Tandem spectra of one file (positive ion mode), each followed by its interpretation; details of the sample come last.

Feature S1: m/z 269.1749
strong (>30%): 153.0569 [C8H9O3+] 167.0720 [C9H11O3+] 168.0791 181.0870 [C10H13O3+] 251.1641 [C15H23O3+]
medium (5-30%): 149.0973 [C10H13O+] 152.0843 154.0635 155.0720 [C8H11O3+] 158.1111 163.1510 173.1337 [C13H17+] 177.0926 195.1026 [C11H15O3+] 209.1167 [C12H17O3+] 223.1698 [C14H23O2+] 237.1492 [C14H21O3+] 252.1660
What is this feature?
C15H25O4+; most likely C15H24O4 as [M+H]+. No structure assigned. Estimated probability 0.99. Observed at 475 s.

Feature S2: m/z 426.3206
strong (>30%): 355.2626 [C24H35O2+]
medium (5-30%): 145.1033 159.1182 [C12H15+] 161.1345 213.1649 214.1686 215.1819 227.1419 [C16H19O+] 227.1776 [C17H23+] 245.1543 247.1671 261.1858 273.1845 319.2411 337.2526 [C24H33O+] 356.2657 357.2692 373.2717 [C24H37O3+]
Best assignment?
[M+NH4]+ of C24H40O5. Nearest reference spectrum cholic acid, CC(CCC(=O)O)C1CCC2C3C(O)CC4CC(O)CCC4(C)C3CC(O)C12C; the fit is partial, so an isomer is as likely. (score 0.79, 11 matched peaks). Observed at 637 s.

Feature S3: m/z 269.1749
strong (>30%): 153.0569 [C8H9O3+] 167.0721 [C9H11O3+] 168.0794 181.0869 [C10H13O3+] 251.1643 [C15H23O3+]
medium (5-30%): 145.1034 [C11H13+] 149.0978 [C10H13O+] 151.0771 [C9H11O2+] 152.0852 154.0640 155.0721 [C8H11O3+] 163.1501 [C12H19+] 173.1337 [C13H17+] 177.0928 182.0919 195.1023 [C11H15O3+] 223.1702 [C14H23O2+] 252.1677
Best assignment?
C15H25O4+; most likely C15H24O4 as [M+H]+. No structure assigned. Estimated probability 0.99. Observed at 472 s.

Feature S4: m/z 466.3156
strong (>30%): 209.1333 [C16H17+] 227.1439 [C16H19O+] 319.2415 [C24H31+] 337.2520 [C24H33O+] 412.2837 [C26H38NO3+]
medium (5-30%): 158.0833 [C7H12NO3+] 159.1187 [C12H15+] 199.1493 [C15H19+] 211.1485 [C16H19+] 213.1643 [C16H21+] 223.1489 [C17H19+] 225.1646 [C17H21+] 227.1796 [C17H23+] 241.1954 [C18H25+] 295.2416 320.2444 338.2553 413.2870
Annotation?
[M+H]+ of C26H43NO6. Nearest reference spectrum glycocholic acid, CC(CCC(=O)NCC(=O)O)C1CCC2C3C(O)CC4CC(O)CCC4(C)C3CC(O)C12C; the fit is partial, so an isomer is as likely. Compound class: Steroids and steroid derivatives. Observed at 591 s.

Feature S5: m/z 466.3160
strong (>30%): 209.1332 [C16H17+] 213.1647 [C16H21+] 227.1435 [C16H19O+] 319.2412 [C24H31+] 337.2519 [C24H33O+] 338.2546 412.2834 [C26H38NO3+]
medium (5-30%): 158.0828 [C7H12NO3+] 159.1190 [C12H15+] 171.1179 [C13H15+] 185.1335 [C14H17+] 199.1490 [C15H19+] 211.1482 [C16H19+] 225.1635 [C17H21+] 227.1797 [C17H23+] 295.2416 320.2447 413.2877
What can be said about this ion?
Formula C26H43NO6, ion [M+H]+. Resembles glycocholic acid (C(=O)(CCC(C)C1CCC2C3C(O)CC4CC(O)CCC4(C)C3CC(O)C12C)NCC(=O)O) but not peak for peak; possibly an isomer. Observed at 593 s.

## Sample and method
Organism: Streptomyces
Acquired on: Bruker maXis ESI Quadrupole TOF
Preparation in this study: Strains grown on YPM agar up to 14 days; agar cores extracted with MeOH, SPE (Evolute ABN), C18 UPLC with water/MeOH 0.1% formic acid gradient, Bruker maXis Q-TOF positive ESI, m/z 150-1550.
Extract: methanol, solid phase extraction
Medium: YPM agar
Material: agar culture extract
